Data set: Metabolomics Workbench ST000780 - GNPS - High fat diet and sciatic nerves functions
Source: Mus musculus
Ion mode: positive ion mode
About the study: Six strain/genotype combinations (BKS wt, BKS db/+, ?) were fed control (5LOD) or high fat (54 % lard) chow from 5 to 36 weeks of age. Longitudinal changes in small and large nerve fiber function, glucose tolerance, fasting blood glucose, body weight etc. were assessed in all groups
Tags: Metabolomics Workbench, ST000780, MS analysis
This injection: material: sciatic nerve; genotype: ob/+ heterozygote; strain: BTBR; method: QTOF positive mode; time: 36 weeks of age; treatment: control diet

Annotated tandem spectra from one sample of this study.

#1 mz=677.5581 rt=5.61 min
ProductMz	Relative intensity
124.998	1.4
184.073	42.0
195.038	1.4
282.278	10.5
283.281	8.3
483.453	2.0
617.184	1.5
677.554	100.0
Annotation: Lipid: SM 32:0;O2 (C37H77N2O6P, [M+H]+).
Peak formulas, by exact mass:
m/z 677.554 precursor
m/z 282.278 C18H36NO+
m/z 184.073 C5H15NO4P+

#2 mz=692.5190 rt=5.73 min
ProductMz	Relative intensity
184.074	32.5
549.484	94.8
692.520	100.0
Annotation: Composition C37H75NO8P+; not identified further. (p = 0.92).
Peak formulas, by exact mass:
m/z 692.520 precursor
m/z 549.484 C35H65O4+
m/z 184.074 C5H15NO4P+

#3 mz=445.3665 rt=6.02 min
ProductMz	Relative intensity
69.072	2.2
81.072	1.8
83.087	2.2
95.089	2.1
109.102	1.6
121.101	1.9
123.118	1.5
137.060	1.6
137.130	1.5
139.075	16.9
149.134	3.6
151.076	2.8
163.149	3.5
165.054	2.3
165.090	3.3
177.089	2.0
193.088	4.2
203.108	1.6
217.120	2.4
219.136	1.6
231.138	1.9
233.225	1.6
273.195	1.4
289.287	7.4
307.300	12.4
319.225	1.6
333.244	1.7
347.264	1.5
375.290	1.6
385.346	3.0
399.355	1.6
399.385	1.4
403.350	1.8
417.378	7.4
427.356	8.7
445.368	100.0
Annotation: Composition C29H49O3+; not identified further. (p = 0.98).
Peak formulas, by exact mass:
m/z 445.368 precursor
m/z 427.356 C29H47O2+ (loss of H2O)
m/z 385.346 C27H45O+ (loss of C2H4O2)
m/z 375.290 C24H39O3+ (loss of C5H10)
m/z 333.244 C21H33O3+
m/z 319.225 C20H31O3+
m/z 307.300 C21H39O+
m/z 289.287 C21H37+
m/z 233.225 C17H29+
m/z 231.138 C15H19O2+
m/z 203.108 C13H15O2+
m/z 165.090 C10H13O2+
m/z 165.054 C9H9O3+
m/z 163.149 C12H19+
m/z 151.076 C9H11O2+
m/z 139.075 C8H11O2+
m/z 137.060 C8H9O2+
m/z 123.118 C9H15+
m/z 121.101 C9H13+
m/z 109.102 C8H13+

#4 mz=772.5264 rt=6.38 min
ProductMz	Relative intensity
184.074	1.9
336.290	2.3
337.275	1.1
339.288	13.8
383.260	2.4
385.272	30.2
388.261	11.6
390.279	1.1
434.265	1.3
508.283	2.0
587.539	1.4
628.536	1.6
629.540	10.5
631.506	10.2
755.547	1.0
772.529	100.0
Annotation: Composition C45H75NO7P+; not identified further. Likely class: Glycerophospholipids. (p = 1.00).
Peak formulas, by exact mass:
m/z 772.529 precursor
m/z 587.539 C39H71O3+
m/z 508.283 C27H43NO6P+
m/z 434.265 C21H41NO6P+
m/z 339.288 C21H39O3+
m/z 336.290 C21H38NO2+
m/z 184.074 C5H15NO4P+

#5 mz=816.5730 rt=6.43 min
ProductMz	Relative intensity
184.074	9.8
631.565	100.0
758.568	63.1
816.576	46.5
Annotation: [M+H]+ of PS 38:2, C44H82NO10P. (p = 0.92).
Peak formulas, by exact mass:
m/z 816.576 precursor
m/z 758.568 C42H81NO8P+ (loss of C2H2O2)
m/z 631.565 C41H75O4+
m/z 184.074 C5H15NO4P+
